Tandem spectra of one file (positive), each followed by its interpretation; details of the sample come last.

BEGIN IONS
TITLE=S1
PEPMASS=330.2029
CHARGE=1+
60.0446 61 C2H6NO+
69.0697 46 C5H9+
70.0289 29
84.0807 237 C5H10N+
86.0965 155 C5H12N+
87.0552 115 C3H7N2O+
98.0965 119 C6H12N+
126.0914 449 C7H12NO+
141.1023 205 C7H13N2O+
154.0862 32
171.1126 999 C8H15N2O2+
197.1647 106 C11H21N2O+
199.1082 118 C9H15N2O3+
239.1741 55 C13H23N2O2+ loss of C2H5NO3
240.1786 31
243.1694 182 C12H23N2O3+ loss of C3H5NO2
285.1802 163 C14H25N2O4+ loss of CH3NO
330.2025 195 C15H28N3O5+ (precursor)
END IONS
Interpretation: The ion is C15H28N3O5+. tR 5.1 min.

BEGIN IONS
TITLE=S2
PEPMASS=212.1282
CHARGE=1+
55.0544 803 C4H7+
69.0337 79 C4H5O+
83.0855 962 C6H11+
89.0600 75
95.0854 75 C7H11+
97.1013 81 C7H13+
98.0603 80 C5H8NO+
124.1124 81 C8H14N+ loss of C3H4O3
126.0913 999 C7H12NO+ loss of C4H6O2
130.0030 67
138.1279 207 C9H16N+ loss of C2H2O3
143.8781 64
182.9264 75
194.1178 369 C11H16NO2+ loss of H2O
212.1277 634 C11H18NO3+ (precursor)
END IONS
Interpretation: Likely formula C11H17NO3 ([M+H]+, ion C11H18NO3+). tR 4.8 min.

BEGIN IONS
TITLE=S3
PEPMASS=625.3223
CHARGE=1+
70.0651 84 C4H8N+
84.0805 64 C5H10N+
86.0962 70 C5H12N+
124.0758 90 C7H10NO+
138.0908 109 C8H12NO+
180.1018 240 C10H14NO2+
229.1341 73 C14H17N2O+
245.1276 82 C14H17N2O2+
299.1386 73 C17H19N2O3+
301.1535 159 C17H21N2O3+
344.1699 81 C16H26NO7+
359.1586 116 C19H23N2O5+
377.1688 416 C19H25N2O6+
426.3987 72
466.2389 65 C31H32NO3+
468.2540 69 C31H34NO3+
470.2301 300
482.2269 138 C26H32N3O6+
500.2385 999 C26H34N3O7+
589.2955 100
607.3121 91 C33H43N4O7+ loss of H2O
625.3222 94 C33H45N4O8+ (precursor)
END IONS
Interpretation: Likely formula C33H44N4O8 ([M+H]+, ion C33H45N4O8+). Likely class: Tetrapyrroles and derivatives. tR 5.0 min.

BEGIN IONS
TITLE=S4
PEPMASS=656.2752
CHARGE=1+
70.0651 999 C4H8N+
84.0804 32
86.0962 35
91.0542 94 C7H7+
99.1353 14
119.0491 103 C8H7O+
136.0757 859 C8H10NO+
164.0698 13
167.1588 14
231.0806 18
263.1386 675 C14H19N2O3+
300.6975 14
312.9920 15
366.1485 38
541.7231 15
END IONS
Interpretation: Likely formula C32H41N5O8S ([M+H]+, ion C32H42N5O8S+). Likely class: Carboxylic acids and derivatives. tR 5.0 min.

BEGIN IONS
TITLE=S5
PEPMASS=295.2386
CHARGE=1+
57.0703 44 C4H9+
58.0654 61 C3H8N+
74.9453 32
81.0698 181 C6H9+
84.0807 97 C5H10N+
90.8834 35
95.0853 60 C7H11+
111.0807 49 C7H11O+
123.1167 657 C9H15+
156.1019 73 C8H14NO2+
194.1533 39 C12H20NO+
222.1484 479 C13H20NO2+ loss of C4H11N
295.2378 999 C17H31N2O2+ (precursor)
END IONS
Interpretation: Likely formula C17H30N2O2 ([M+H]+, ion C17H31N2O2+). tR 4.8 min.
Ranked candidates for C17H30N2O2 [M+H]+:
  0.07 CC1(C)CC(N2C(=O)CC(C(C)(C)C)C2=O)CC(C)(C)N1
  0.05 CCC(C)C1CC(=O)N(C2CC(C)(C)NC(C)(C)C2)C1=O
  0.04 CCCCC1CC(=O)N(C2CC(C)(C)NC(C)(C)C2)C1=O
  0.03 CC(C)CC1CC(=O)N(C2CC(C)(C)NC(C)(C)C2)C1=O
  0.81 not listed

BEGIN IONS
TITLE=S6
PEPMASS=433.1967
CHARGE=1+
55.0181 191 C3H3O+
57.0701 338 C4H9+
71.0854 420 C5H11+
73.0283 212 C3H5O2+
85.1010 286 C6H13+
101.0232 421 C4H5O3+
124.0757 416 C7H10NO+
148.0754 238 C9H10NO+
149.0230 334 C8H5O3+
160.0755 767 C10H10NO+
162.0911 189 C10H12NO+
166.0860 881 C9H12NO2+
188.0701 206 C11H10NO2+
202.0860 254 C12H12NO2+
206.0808 226 C11H12NO3+
220.0962 330 C12H14NO3+
248.0911 291 C13H14NO4+
266.1023 946 C13H16NO5+
290.1021 256 C15H16NO5+
294.0966 999 C14H16NO6+
415.1846 248 C22H27N2O6+ loss of H2O
433.1956 988 C22H29N2O7+ (precursor)
END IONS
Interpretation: The ion is C22H29N2O7+. tR 5.2 min.

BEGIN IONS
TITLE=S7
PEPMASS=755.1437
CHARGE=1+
55.0544 87 C4H7+
56.0497 181 C3H6N+
60.0445 54 C2H6NO+
61.0108 60 C2H5S+
69.0700 50 C5H9+
70.0651 999 C4H8N+
71.0683 67
72.0807 396 C4H10N+
74.0599 89 C3H8NO+
83.0604 68 C4H7N2+
84.0443 400 C4H6NO+
84.0807 959 C5H10N+
86.0963 710 C5H12N+
87.0554 59 C3H7N2O+
101.0709 92 C4H9N2O+
102.0549 173 C4H8NO2+
104.0526 131 C4H10NS+
110.0712 275 C5H8N3+
120.0806 109 C8H10N+
129.1021 478 C6H13N2O+
136.0758 86 C8H10NO+
260.1052 53
END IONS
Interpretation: C22H35N4O23S+ fits the precursor and fragments; [M+H]+ of C22H34N4O23S. Structure not assigned. tR 4.9 min.

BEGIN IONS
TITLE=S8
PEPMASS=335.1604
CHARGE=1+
55.0544 829 C4H7+
59.0494 134 C3H7O+
67.0543 139 C5H7+
79.0542 259 C6H7+
81.0335 240 C5H5O+
81.0699 137 C6H9+
83.0490 662 C5H7O+
91.0541 234 C7H7+
93.0700 162 C7H9+
101.0596 999 C5H9O2+
105.0700 132 C8H9+
111.0440 867 C6H7O2+
117.0696 123 C9H9+
119.0853 183 C9H11+
121.0647 294 C8H9O+
129.0545 360 C6H9O3+
147.0802 280 C10H11O+
181.0856 206 C10H13O3+
189.1638 149 C14H21+
191.1430 150 C13H19O+
285.1235 128 C16H17N2O3+ loss of CH6O2
317.2105 206
END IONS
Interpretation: The ion is C17H23N2O5+. This ion alone may not settle the call. tR 5.2 min.

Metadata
Source: Mus musculus
Instrument: Q Exactive
Data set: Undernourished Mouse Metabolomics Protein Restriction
